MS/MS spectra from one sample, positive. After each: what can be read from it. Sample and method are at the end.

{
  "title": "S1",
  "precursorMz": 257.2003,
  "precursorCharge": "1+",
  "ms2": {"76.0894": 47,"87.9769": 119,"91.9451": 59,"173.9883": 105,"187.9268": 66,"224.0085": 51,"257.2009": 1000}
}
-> Not annotated. RT 8.8 min.

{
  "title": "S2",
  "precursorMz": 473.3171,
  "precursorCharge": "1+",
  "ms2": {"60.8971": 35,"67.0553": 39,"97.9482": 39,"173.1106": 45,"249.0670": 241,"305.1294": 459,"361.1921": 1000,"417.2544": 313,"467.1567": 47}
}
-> Ion C29H46O3P+, likely [M+H]+ of C29H45O3P; structure open. Class: Benzene and substituted derivatives. (p = 0.91). RT 9.0 min.
Possible structures for C29H45O3P [M+H]+ (probability): CC(C)(C)c1ccc(OP(C)(=O)Oc2ccc(C(C)(C)C)cc2C(C)(C)C)c(C(C)(C)C)c1 (25%); bis(2,4-ditert-butylphenyl) methyl phosphite, COP(Oc1ccc(C(C)(C)C)cc1C(C)(C)C)Oc1ccc(C(C)(C)C)cc1C(C)(C)C (14%); Cc1cc(C(C)(C)C)c(OP(O)Oc2ccc(C(C)(C)C)cc2C(C)(C)C)c(C(C)(C)C)c1 (11%); none of these (50%)
Peak assignments: 249.0670: C13H14O3P+; 305.1294: C17H22O3P+ loss of C12H24; 361.1921: C21H30O3P+ loss of C8H16; 417.2544: C25H38O3P+ loss of C4H8

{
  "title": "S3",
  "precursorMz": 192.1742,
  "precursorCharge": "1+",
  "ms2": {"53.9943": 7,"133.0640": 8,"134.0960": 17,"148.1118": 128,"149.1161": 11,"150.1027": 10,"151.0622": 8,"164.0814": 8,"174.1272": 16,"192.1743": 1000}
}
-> Ion formula C13H22N+; adduct and structure open. (p = 1.00). RT 9.2 min.
Peak assignments: 134.0960: C9H12N+ loss of C4H10; 148.1118: C10H14N+ loss of C3H8; 192.1743: precursor

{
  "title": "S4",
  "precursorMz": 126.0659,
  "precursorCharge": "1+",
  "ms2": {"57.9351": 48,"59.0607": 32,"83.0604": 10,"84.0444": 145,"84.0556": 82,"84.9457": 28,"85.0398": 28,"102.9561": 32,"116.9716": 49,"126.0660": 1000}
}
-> Ion C5H8N3O+, likely [M+H]+ of C5H7N3O; structure open. (p = 0.99). RT 9.3 min.
Possible structures for C5H7N3O [M+H]+ (probability): 2-amino-4-hydroxy-6-methylpyrimidine, Cc1cc(O)nc(N)n1 (48%); none of these (52%)
Peak assignments: 59.0607: C2H7N2+ loss of C3HNO; 83.0604: C4H7N2+ loss of HNCO; 84.0444: C4H6NO+ loss of CH2N2; 84.0556: C3H6N3+ loss of C2H2O; 85.0398: C3H5N2O+ loss of C2H3N; 126.0660: precursor

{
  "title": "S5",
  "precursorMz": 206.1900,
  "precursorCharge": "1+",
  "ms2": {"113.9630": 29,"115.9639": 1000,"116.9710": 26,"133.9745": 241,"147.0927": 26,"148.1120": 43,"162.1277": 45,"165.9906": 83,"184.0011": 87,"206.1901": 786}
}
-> No confident match or formula. RT 9.5 min.

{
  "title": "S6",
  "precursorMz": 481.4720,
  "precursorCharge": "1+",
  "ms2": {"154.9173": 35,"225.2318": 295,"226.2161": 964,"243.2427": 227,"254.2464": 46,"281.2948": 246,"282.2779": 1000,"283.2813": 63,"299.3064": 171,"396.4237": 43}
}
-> Ion C30H61N2O2+, likely [M+H]+ of C30H60N2O2; structure open. (p = 0.96). RT 9.7 min.
Possible structures for C30H60N2O2 [M+H]+ (probability): CCCCCCCCCCCCCCCC(=O)NCCNC(=O)CCCCCCCCCCC (in silico) (18%); none of these (82%)
Peak assignments: 225.2318: C14H29N2+; 226.2161: C14H28NO+; 243.2427: C14H31N2O+; 254.2464: C16H32NO+; 281.2948: C18H37N2+; 282.2779: C18H36NO+ loss of C12H25NO; 299.3064: C18H39N2O+ loss of C12H22O

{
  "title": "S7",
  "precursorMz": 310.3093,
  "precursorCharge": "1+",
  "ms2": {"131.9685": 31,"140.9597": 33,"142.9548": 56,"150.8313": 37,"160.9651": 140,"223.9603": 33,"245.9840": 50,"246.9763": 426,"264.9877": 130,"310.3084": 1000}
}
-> No annotation. RT 10.0 min.

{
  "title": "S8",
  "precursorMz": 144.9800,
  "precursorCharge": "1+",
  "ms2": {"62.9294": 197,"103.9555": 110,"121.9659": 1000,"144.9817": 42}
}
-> Unknown. RT 10.3 min.

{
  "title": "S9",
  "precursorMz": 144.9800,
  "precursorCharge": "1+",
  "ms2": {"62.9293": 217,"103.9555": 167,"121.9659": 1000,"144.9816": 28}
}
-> No confident match or formula. RT 10.6 min.

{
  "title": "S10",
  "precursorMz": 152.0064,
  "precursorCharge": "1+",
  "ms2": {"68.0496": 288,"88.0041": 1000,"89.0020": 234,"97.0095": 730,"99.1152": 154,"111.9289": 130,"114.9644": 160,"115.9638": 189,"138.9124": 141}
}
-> No annotation. RT 10.7 min.

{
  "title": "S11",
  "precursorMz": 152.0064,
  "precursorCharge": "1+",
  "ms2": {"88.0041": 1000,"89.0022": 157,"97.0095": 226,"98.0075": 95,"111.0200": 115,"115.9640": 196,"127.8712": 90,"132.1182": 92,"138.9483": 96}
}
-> No confident match or formula. RT 10.9 min.

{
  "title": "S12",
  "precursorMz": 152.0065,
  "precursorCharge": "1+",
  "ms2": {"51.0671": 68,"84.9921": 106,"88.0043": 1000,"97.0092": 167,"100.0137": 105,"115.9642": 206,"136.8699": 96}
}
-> No confident match or formula. RT 11.1 min.

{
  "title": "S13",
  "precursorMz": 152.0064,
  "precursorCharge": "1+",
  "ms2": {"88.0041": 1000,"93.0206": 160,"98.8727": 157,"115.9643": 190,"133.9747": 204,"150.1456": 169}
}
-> Unknown. RT 11.2 min.

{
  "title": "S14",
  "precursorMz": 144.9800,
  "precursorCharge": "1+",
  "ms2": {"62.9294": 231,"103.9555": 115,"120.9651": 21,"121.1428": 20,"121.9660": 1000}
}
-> Not annotated. RT 11.6 min.

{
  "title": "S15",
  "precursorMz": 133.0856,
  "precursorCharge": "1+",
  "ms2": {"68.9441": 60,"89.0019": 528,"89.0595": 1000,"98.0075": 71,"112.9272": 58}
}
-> No annotation. RT 11.7 min.

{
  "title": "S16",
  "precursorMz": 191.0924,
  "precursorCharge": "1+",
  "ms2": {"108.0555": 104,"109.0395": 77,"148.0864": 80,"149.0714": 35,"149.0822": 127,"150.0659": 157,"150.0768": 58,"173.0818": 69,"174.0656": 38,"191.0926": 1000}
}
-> Ion formula C9H11N4O+; adduct and structure open. (p = 1.00). RT 11.7 min.
Peak assignments: 108.0555: C5H6N3+ loss of C4H5NO; 109.0395: C5H5N2O+ loss of C4H6N2; 148.0864: C8H10N3+ loss of HNCO; 149.0714: C8H9N2O+ loss of CH2N2; 149.0822: C7H9N4+ loss of C2H2O; 150.0659: C7H8N3O+ loss of C2H3N; 173.0818: C9H9N4+ loss of H2O; 174.0656: C9H8N3O+ loss of NH3; 191.0926: precursor

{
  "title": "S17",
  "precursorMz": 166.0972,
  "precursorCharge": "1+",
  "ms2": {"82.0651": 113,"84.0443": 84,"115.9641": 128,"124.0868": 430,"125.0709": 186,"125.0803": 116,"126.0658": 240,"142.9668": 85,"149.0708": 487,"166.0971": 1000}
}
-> Ion formula C8H12N3O+; adduct and structure open. (p = 1.00). RT 11.7 min.
Peak assignments: 82.0651: C5H8N+ loss of C3H4N2O; 84.0443: C4H6NO+ loss of C4H6N2; 124.0868: C6H10N3+ loss of C2H2O; 125.0709: C6H9N2O+ loss of C2H3N; 126.0658: C5H8N3O+ loss of C3H4; 149.0708: C8H9N2O+ loss of NH3; 166.0971: precursor

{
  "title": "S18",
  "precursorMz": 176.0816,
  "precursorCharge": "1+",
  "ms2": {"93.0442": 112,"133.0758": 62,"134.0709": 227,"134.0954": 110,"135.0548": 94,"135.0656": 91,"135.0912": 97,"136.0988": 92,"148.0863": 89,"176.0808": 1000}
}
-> Ion formula C9H10N3O+; adduct and structure open. (p = 0.99). RT 11.7 min.
Peak assignments: 93.0442: C5H5N2+ loss of C4H5NO; 133.0758: C8H9N2+ loss of HNCO; 134.0709: C7H8N3+ loss of C2H2O; 135.0548: C7H7N2O+ loss of C2H3N; 148.0863: C8H10N3+ loss of CO; 176.0808: precursor

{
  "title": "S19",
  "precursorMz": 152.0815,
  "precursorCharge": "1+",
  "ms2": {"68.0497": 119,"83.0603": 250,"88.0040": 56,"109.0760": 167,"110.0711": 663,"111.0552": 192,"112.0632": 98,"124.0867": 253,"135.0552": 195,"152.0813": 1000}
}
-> Ion formula C7H10N3O+; adduct and structure open. (p = 1.00). RT 11.7 min.
Peak assignments: 68.0497: C4H6N+ loss of C3H4N2O; 83.0603: C4H7N2+ loss of C3H3NO; 109.0760: C6H9N2+ loss of HNCO; 110.0711: C5H8N3+ loss of C2H2O; 111.0552: C5H7N2O+ loss of C2H3N; 124.0867: C6H10N3+ loss of CO; 135.0552: C7H7N2O+ loss of NH3; 152.0813: precursor

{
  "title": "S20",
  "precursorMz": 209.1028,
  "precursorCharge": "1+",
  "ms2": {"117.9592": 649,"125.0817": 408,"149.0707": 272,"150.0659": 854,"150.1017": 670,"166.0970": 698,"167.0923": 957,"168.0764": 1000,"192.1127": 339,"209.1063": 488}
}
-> Ion formula C9H13N4O2+; adduct and structure open. (p = 0.99). RT 11.7 min.
Peak assignments: 125.0817: C5H9N4+ loss of C4H4O2; 149.0707: C8H9N2O+ loss of CH4N2O; 150.0659: C7H8N3O+ loss of C2H5NO; 150.1017: C8H12N3+ loss of CHNO2; 166.0970: C8H12N3O+ loss of HNCO; 167.0923: C7H11N4O+ loss of C2H2O; 168.0764: C7H10N3O2+ loss of C2H3N

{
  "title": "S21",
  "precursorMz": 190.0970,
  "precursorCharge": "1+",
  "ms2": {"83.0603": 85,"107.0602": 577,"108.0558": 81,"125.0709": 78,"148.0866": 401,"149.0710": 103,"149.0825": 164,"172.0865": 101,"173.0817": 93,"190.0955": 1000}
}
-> Unassigned. RT 11.7 min.

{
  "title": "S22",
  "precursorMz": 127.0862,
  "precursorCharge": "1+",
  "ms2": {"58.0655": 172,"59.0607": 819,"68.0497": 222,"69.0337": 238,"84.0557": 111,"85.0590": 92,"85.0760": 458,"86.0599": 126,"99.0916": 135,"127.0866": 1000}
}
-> Ion formula C6H11N2O+; adduct and structure open. (p = 1.00). RT 11.8 min.
Peak assignments: 58.0655: C3H8N+ loss of C3H3NO; 59.0607: C2H7N2+ loss of C4H4O; 68.0497: C4H6N+ loss of C2H5NO; 69.0337: C4H5O+ loss of C2H6N2; 85.0760: C4H9N2+ loss of C2H2O; 86.0599: C4H8NO+ loss of C2H3N; 99.0916: C5H11N2+ loss of CO; 127.0866: precursor

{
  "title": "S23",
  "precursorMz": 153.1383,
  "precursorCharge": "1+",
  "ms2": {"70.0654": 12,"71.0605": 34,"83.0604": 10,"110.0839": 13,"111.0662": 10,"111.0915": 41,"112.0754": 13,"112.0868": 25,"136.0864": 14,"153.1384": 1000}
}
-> Ion formula C9H17N2+; adduct and structure open. (p = 0.98). RT 11.8 min.
Peak assignments: 70.0654: C4H8N+ loss of C5H9N; 71.0605: C3H7N2+ loss of C6H10; 83.0604: C4H7N2+ loss of C5H10; 111.0915: C6H11N2+ loss of C3H6; 153.1384: precursor

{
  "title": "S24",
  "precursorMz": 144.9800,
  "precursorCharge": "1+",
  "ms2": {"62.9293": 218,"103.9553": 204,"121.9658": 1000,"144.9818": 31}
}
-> No annotation. RT 11.8 min.

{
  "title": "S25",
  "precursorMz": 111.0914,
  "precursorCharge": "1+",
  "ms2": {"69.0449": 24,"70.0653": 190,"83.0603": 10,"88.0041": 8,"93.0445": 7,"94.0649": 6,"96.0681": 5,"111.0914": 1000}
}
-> Ion formula C6H11N2+; adduct and structure open. (p = 1.00). RT 11.8 min.
Peak assignments: 69.0449: C3H5N2+ loss of C3H6; 70.0653: C4H8N+ loss of C2H3N; 83.0603: C4H7N2+ loss of C2H4; 111.0914: precursor

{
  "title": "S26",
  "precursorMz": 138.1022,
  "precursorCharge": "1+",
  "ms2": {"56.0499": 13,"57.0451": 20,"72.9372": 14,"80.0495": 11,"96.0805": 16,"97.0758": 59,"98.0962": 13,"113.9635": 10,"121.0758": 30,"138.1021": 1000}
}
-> Ion formula C7H12N3+; adduct and structure open. (p = 1.00). RT 11.8 min.
Peak assignments: 56.0499: C3H6N+ loss of C4H6N2; 57.0451: C2H5N2+ loss of C5H7N; 80.0495: C5H6N+ loss of C2H6N2; 96.0805: C6H10N+ loss of CH2N2; 97.0758: C5H9N2+ loss of C2H3N; 98.0962: C6H12N+ loss of CN2; 121.0758: C7H9N2+ loss of NH3; 138.1021: precursor

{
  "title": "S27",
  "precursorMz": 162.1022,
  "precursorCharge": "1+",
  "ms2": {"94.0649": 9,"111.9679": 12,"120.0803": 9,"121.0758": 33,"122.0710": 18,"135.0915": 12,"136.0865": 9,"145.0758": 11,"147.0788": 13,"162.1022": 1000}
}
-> Ion formula C9H12N3+; adduct and structure open. (p = 0.96). RT 11.8 min.
Peak assignments: 94.0649: C6H8N+ loss of C3H4N2; 120.0803: C8H10N+ loss of CH2N2; 121.0758: C7H9N2+ loss of C2H3N; 122.0710: C6H8N3+ loss of C3H4; 135.0915: C8H11N2+ loss of HCN; 136.0865: C7H10N3+ loss of C2H2; 145.0758: C9H9N2+ loss of NH3; 147.0788: C8H9N3+•; 162.1022: precursor

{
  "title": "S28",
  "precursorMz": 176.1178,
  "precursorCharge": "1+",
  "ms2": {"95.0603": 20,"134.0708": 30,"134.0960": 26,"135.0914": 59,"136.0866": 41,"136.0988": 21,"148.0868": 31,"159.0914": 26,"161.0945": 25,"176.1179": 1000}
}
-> Ion formula C10H14N3+; adduct and structure open. (p = 0.99). RT 11.8 min.
Peak assignments: 95.0603: C5H7N2+ loss of C5H7N; 134.0708: C7H8N3+ loss of C3H6; 134.0960: C9H12N+ loss of CH2N2; 135.0914: C8H11N2+ loss of C2H3N; 136.0866: C7H10N3+ loss of C3H4; 136.0988: C8H12N2+•; 148.0868: C8H10N3+ loss of C2H4; 159.0914: C10H11N2+ loss of NH3; 161.0945: C9H11N3+•; 176.1179: precursor

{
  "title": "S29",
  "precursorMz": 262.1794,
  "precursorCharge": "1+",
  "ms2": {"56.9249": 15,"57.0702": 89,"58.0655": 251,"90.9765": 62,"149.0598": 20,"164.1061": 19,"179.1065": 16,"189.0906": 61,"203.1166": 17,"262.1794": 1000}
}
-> Ion formula C16H24NO2+; adduct and structure open. (p = 1.00). RT 11.8 min.
Peak assignments: 57.0702: C4H9+; 58.0655: C3H8N+; 149.0598: C9H9O2+ loss of C7H15N; 164.1061: C10H14NO+ loss of C6H10O; 179.1065: C11H15O2+ loss of C5H9N; 189.0906: C12H13O2+ loss of C4H11N; 262.1794: precursor

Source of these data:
Organism or sample type: Rattus
MS platform: Q Exactive
Preparation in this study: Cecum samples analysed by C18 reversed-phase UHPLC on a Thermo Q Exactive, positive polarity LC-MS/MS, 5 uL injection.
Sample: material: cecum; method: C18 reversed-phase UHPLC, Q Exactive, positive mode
Data set: SEED - Rat Cecum
Tags: SEED, CMI, rat, cecum
